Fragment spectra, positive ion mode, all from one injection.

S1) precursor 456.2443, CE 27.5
55.0550 21
57.0344 98 C3H5O+
61.0293 15
69.0343 29
71.0500 765 C4H7O+
73.0293 23
75.0449 53 C3H7O2+
83.0499 56 C5H7O+
84.0451 26
85.0291 999 C4H5O2+
87.0447 24
95.0860 14
97.0288 34
99.0445 17
111.0446 49 C6H7O2+
127.0394 37
129.0548 493 C6H9O3+
130.0502 17
145.0285 21
145.0497 29
146.0815 18
147.0652 235 C6H11O4+
148.0599 17
162.0760 19
163.0601 15
164.0919 66 C6H14NO4+
177.0547 32
180.0866 24
Likely formula C19H34O11 ([M+NH4]+, ion C19H38NO11+). Confidence 0.99.
Candidates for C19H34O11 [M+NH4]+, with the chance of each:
  CCCCCCC(=O)OC1OC(COC2OC(C)C(O)C(O)C2O)C(O)C(O)C1O (in silico) (8%)
  CC(C)CC(=O)C(C)OC1OC(COC2OC(C)C(O)C(O)C2O)C(O)C(O)C1O (4%)
  not listed (88%)

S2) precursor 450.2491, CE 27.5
67.0551 300 C5H7+
69.0707 387 C5H9+
79.0550 286 C6H7+
81.0706 809 C6H9+
93.0705 365 C7H9+
95.0498 243 C6H7O+
95.0860 504 C7H11+
105.0704 998 C8H9+
107.0859 293 C8H11+
109.1016 495 C8H13+
119.0857 565 C9H11+
121.1013 304 C9H13+
125.0602 374 C7H9O2+
131.0854 526 C10H11+
133.1013 349 C10H13+
134.0448 220 C4H8NO4+
145.1013 999 C11H13+
147.1170 256 C11H15+
159.1170 354 C12H15+
171.1171 279 C13H15+
173.1331 454 C13H17+
197.1328 216 C15H17+
243.2108 730 C18H27+
253.1968 330
271.2061 838 C19H27O+
386.2320 436 C23H32NO4+ (CH2O2 + H2O lost)
404.2425 584 C23H34NO5+ (CH2O2 lost)
422.2685 290
Likely formula C24H35NO7 ([M+H]+, ion C24H36NO7+). Confidence 0.94.

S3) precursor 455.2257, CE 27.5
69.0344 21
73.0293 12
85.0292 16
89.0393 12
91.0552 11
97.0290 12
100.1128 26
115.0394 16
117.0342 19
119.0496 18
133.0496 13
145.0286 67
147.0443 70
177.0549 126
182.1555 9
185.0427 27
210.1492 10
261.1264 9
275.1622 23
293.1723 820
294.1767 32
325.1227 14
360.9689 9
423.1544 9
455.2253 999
Unknown.

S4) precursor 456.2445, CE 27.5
55.0187 20
55.0551 19
57.0343 24
57.0707 126 C4H9+
59.0500 999 C3H7O+
69.0343 76 C4H5O+
71.0499 19
73.0292 20
81.0341 57 C5H5O+
84.0449 17
85.0291 204 C4H5O2+
87.0083 85 C3H3O3+
97.0290 50 C5H5O2+
98.9760 15
99.0446 24
105.0186 55 C3H5O4+
109.0289 51 C6H5O2+
109.0654 15
115.1121 274 C7H15O+
116.9865 16
127.0391 109 C6H7O3+
130.0502 15
145.0496 36
159.0293 20
173.1537 54 C10H21O2+
191.1641 667 C10H23O3+
231.0506 17
274.9736 26
Likely formula C19H34O11 ([M+NH4]+, ion C19H38NO11+). Likely class: Fatty Acyls. Confidence 0.99.

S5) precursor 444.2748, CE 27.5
67.0551 86 C5H7+
69.0706 53 C5H9+
79.0549 95 C6H7+
81.0705 84 C6H9+
91.0547 110 C7H7+
93.0705 82 C7H9+
95.0862 77 C7H11+
105.0703 86 C8H9+
107.0497 48 C7H7O+
107.0860 64 C8H11+
119.0859 70 C9H11+
123.0443 102 C7H7O2+
131.0858 42 C10H11+
133.0648 48 C9H9O+
137.0598 122 C8H9O2+
145.1013 44 C11H13+
147.0680 56 C9H9NO+•
147.0806 49 C10H11O+
149.0598 68 C9H9O2+
161.0600 50 C10H9O2+
173.0602 43 C11H9O2+
313.1670 123 C19H23NO3+•
331.1786 43 C19H25NO4+•
382.2365 64
409.2373 245 C26H33O4+ (H2O + NH3 lost)
426.2624 88
427.2485 61 C26H35O5+ (NH3 lost)
444.2748 999 C26H38NO5+ (precursor)
Best ion formula, uncertain: C26H38NO5+. Confidence 0.63.

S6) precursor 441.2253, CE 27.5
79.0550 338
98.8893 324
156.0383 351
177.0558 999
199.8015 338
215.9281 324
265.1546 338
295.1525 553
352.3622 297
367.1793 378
Not annotated.

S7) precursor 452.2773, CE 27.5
55.0551 139 C4H7+
57.0344 64 C3H5O+
57.0707 56 C4H9+
67.0551 105 C5H7+
69.0706 162 C5H9+
71.0863 37
79.0550 34
81.0705 120 C6H9+
83.0861 115 C6H11+
85.0653 16
85.1017 22
93.0704 68 C7H9+
95.0860 112 C7H11+
97.0654 30
97.1017 76 C7H13+
107.0857 31
109.0653 17
109.1015 31
111.1171 23
121.1015 49 C9H13+
123.1171 17
135.1170 46 C10H15+
149.1323 23
163.0391 23
219.2110 25
280.2635 41 C18H34NO+
311.2576 999 C19H35O3+
312.2610 49
lysophosphatidylethanolamine; LPE 16:1; C21H42NO7P; [M+H]+.

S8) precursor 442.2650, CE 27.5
55.0188 64 C3H3O+
57.0344 133 C3H5O+
61.0293 130 C2H5O2+
69.0343 293 C4H5O+
71.0135 22
71.0500 29
73.0292 613 C3H5O2+
81.0342 67 C5H5O+
85.0291 999 C4H5O2+
87.0082 28
87.0447 30
91.0398 41 C3H7O3+
97.0290 491 C5H5O2+
99.0446 48 C5H7O2+
103.0395 32
105.0187 46 C3H5O4+
109.0288 103 C6H5O2+
115.0393 213 C5H7O3+
127.0391 345 C6H7O3+
133.0497 278 C5H9O4+
145.0496 535 C6H9O4+
150.0764 22
163.0602 176 C6H11O5+
177.0550 24
223.0603 45 C11H11O5+
241.0707 51 C11H13O6+
259.0813 80
293.1969 23
CCCCCCCCOC1OC(COC2OCC(O)C(O)C2O)C(O)C(O)C1O or a close isomer (C19H36O10, [M+NH4]+). Likely class: Fatty Acyls. Confidence 0.98.
Candidates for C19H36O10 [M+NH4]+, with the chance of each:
  CCCCCCCCOC1OC(COC2OCC(O)C(O)C2O)C(O)C(O)C1O (15%)
  not listed (85%)

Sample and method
Species named by the depositors: Sagittaria trifolia
Mass spectrometer: Q Exactive
Title: Reference metabolome of Sagittaria trifolia, several tissues, redundant spectra removed
